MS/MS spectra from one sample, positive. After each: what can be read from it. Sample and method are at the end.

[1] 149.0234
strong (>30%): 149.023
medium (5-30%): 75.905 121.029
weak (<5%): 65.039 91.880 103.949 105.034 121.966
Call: The ion is C8H5O3+. (p = 0.98). RT = 22.4 min.
Fragment ions: 65.039 C5H5+; 105.034 C7H5O+; 121.029 C7H5O2+; 149.023 C8H5O3+ precursor

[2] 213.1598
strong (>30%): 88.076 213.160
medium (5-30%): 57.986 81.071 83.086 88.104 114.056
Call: C11H21N2O2+; most likely C11H20N2O2 as [M+H]+. No structure assigned. Likely class: Oxazinanes. (p = 0.96). RT = 22.6 min.
Fragment ions: 81.071 C6H9+; 83.086 C6H11+; 88.076 C4H10NO+; 114.056 C5H8NO2+; 213.160 C11H21N2O2+ precursor
Ranked candidates for C11H20N2O2 [M+H]+: N-cyclohexylmorpholine-4-carboxamide, O=C(NC1CCCCC1)N1CCOCC1 0.24; not listed 0.76

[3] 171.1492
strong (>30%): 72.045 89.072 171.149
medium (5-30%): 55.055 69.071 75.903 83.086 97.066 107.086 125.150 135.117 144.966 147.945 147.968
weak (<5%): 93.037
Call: C9H19N2O+; most likely C9H18N2O as [M+H]+. No structure assigned. (p = 0.90). RT = 22.6 min.
Fragment ions: 55.055 C4H7+; 69.071 C5H9+; 72.045 C3H6NO+; 83.086 C6H11+; 89.072 C3H9N2O+; 97.066 C6H9O+; 107.086 C8H11+; 171.149 C9H19N2O+ precursor
Ranked candidates for C9H18N2O [M+H]+: 3-Cyclohexyl-1,1-dimethylurea, CN(C)C(=O)NC1CCCCC1 0.49; not listed 0.51

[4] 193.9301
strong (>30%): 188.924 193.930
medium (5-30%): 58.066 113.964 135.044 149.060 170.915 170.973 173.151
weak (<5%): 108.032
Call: No confident match or formula. RT = 22.8 min

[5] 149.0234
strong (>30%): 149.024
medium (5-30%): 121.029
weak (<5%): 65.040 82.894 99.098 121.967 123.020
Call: The ion is C8H5O3+. (p = 1.00). RT = 22.8 min.
Fragment ions: 65.040 C5H5+; 121.029 C7H5O2+; 149.024 C8H5O3+ precursor

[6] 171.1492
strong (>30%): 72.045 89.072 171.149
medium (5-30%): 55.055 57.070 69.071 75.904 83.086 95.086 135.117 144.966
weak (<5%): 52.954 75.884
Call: C9H19N2O+; most likely C9H18N2O as [M+H]+. No structure assigned. (p = 0.90). RT = 22.8 min.
Fragment ions: 55.055 C4H7+; 57.070 C4H9+; 69.071 C5H9+; 72.045 C3H6NO+; 83.086 C6H11+; 89.072 C3H9N2O+; 95.086 C7H11+; 171.149 C9H19N2O+ precursor
Ranked candidates for C9H18N2O [M+H]+: 3-Cyclohexyl-1,1-dimethylurea, CN(C)C(=O)NC1CCCCC1 0.49; not listed 0.51

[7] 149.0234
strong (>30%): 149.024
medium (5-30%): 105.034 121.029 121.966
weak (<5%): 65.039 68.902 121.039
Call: The ion is C8H5O3+. (p = 1.00). RT = 23.0 min.
Fragment ions: 65.039 C5H5+; 105.034 C7H5O+; 121.029 C7H5O2+; 149.024 C8H5O3+ precursor

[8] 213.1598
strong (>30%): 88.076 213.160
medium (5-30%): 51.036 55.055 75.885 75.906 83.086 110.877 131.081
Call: C11H21N2O2+; most likely C11H20N2O2 as [M+H]+. No structure assigned. Likely class: Oxazinanes. (p = 0.95). RT = 23.0 min.
Fragment ions: 55.055 C4H7+; 83.086 C6H11+; 88.076 C4H10NO+; 131.081 C5H11N2O2+; 213.160 C11H21N2O2+ precursor
Ranked candidates for C11H20N2O2 [M+H]+: N-cyclohexylmorpholine-4-carboxamide, O=C(NC1CCCCC1)N1CCOCC1 0.24; not listed 0.76

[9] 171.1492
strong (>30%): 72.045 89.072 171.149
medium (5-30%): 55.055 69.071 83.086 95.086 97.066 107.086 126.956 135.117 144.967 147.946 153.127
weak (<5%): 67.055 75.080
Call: C9H19N2O+; most likely C9H18N2O as [M+H]+. No structure assigned. (p = 0.90). RT = 23.2 min.
Fragment ions: 55.055 C4H7+; 67.055 C5H7+; 69.071 C5H9+; 72.045 C3H6NO+; 75.080 C4H11O+; 83.086 C6H11+; 89.072 C3H9N2O+; 95.086 C7H11+; 97.066 C6H9O+; 107.086 C8H11+; 171.149 C9H19N2O+ precursor
Ranked candidates for C9H18N2O [M+H]+: 3-Cyclohexyl-1,1-dimethylurea, CN(C)C(=O)NC1CCCCC1 0.49; not listed 0.51

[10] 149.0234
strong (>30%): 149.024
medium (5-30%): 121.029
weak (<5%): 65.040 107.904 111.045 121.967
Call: The ion is C8H5O3+. (p = 1.00). RT = 23.3 min.
Fragment ions: 65.040 C5H5+; 121.029 C7H5O2+; 149.024 C8H5O3+ precursor

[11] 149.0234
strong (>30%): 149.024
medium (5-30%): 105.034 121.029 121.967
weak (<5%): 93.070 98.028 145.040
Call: The ion is C8H5O3+. (p = 0.94). RT = 23.5 min.
Fragment ions: 105.034 C7H5O+; 121.029 C7H5O2+; 149.024 C8H5O3+ precursor

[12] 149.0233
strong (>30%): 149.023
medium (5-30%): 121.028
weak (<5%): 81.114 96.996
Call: The ion is C8H5O3+. (p = 0.98). RT = 23.7 min.
Fragment ions: 121.028 C7H5O2+; 149.023 C8H5O3+ precursor

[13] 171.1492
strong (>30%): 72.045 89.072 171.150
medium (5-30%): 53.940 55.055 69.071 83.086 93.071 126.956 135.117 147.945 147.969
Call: C9H19N2O+; most likely C9H18N2O as [M+H]+. No structure assigned. (p = 0.91). RT = 23.8 min.
Fragment ions: 55.055 C4H7+; 69.071 C5H9+; 72.045 C3H6NO+; 83.086 C6H11+; 89.072 C3H9N2O+; 93.071 C7H9+; 171.150 C9H19N2O+ precursor
Ranked candidates for C9H18N2O [M+H]+: 3-Cyclohexyl-1,1-dimethylurea, CN(C)C(=O)NC1CCCCC1 0.49; not listed 0.51

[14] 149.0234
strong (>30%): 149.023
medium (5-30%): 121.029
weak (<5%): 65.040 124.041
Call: The ion is C8H5O3+. (p = 1.00). RT = 23.9 min.
Fragment ions: 65.040 C5H5+; 121.029 C7H5O2+; 149.023 C8H5O3+ precursor

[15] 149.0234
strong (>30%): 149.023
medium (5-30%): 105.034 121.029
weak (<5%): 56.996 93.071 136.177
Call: The ion is C8H5O3+. (p = 1.00). RT = 24.5 min.
Fragment ions: 105.034 C7H5O+; 121.029 C7H5O2+; 149.023 C8H5O3+ precursor

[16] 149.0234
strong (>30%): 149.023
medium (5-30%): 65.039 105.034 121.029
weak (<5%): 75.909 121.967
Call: The ion is C8H5O3+. (p = 1.00). RT = 24.7 min.
Fragment ions: 65.039 C5H5+; 105.034 C7H5O+; 121.029 C7H5O2+; 149.023 C8H5O3+ precursor

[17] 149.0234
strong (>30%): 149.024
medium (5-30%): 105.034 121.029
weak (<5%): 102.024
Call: The ion is C8H5O3+. (p = 0.99). RT = 24.8 min.
Fragment ions: 105.034 C7H5O+; 121.029 C7H5O2+; 149.024 C8H5O3+ precursor

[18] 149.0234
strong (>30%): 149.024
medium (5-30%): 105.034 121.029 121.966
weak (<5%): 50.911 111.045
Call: The ion is C8H5O3+. (p = 0.98). RT = 25.8 min.
Fragment ions: 105.034 C7H5O+; 121.029 C7H5O2+; 149.024 C8H5O3+ precursor

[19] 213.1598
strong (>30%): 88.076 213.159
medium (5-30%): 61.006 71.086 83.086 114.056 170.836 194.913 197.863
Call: C11H21N2O2+; most likely C11H20N2O2 as [M+H]+. No structure assigned. Likely class: Oxazinanes. (p = 0.94). RT = 25.8 min.
Fragment ions: 71.086 C5H11+; 83.086 C6H11+; 88.076 C4H10NO+; 114.056 C5H8NO2+; 213.159 C11H21N2O2+ precursor
Ranked candidates for C11H20N2O2 [M+H]+: N-cyclohexylmorpholine-4-carboxamide, O=C(NC1CCCCC1)N1CCOCC1 0.24; not listed 0.76

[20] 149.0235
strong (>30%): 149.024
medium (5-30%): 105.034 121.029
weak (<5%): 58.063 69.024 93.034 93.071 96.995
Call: The ion is C8H5O3+. (p = 1.00). RT = 26.0 min.
Fragment ions: 93.034 C6H5O+; 105.034 C7H5O+; 121.029 C7H5O2+; 149.024 C8H5O3+ precursor

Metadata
MS platform: Q Exactive
Run type: blank
Method: iterative inclusion list acquisition
Data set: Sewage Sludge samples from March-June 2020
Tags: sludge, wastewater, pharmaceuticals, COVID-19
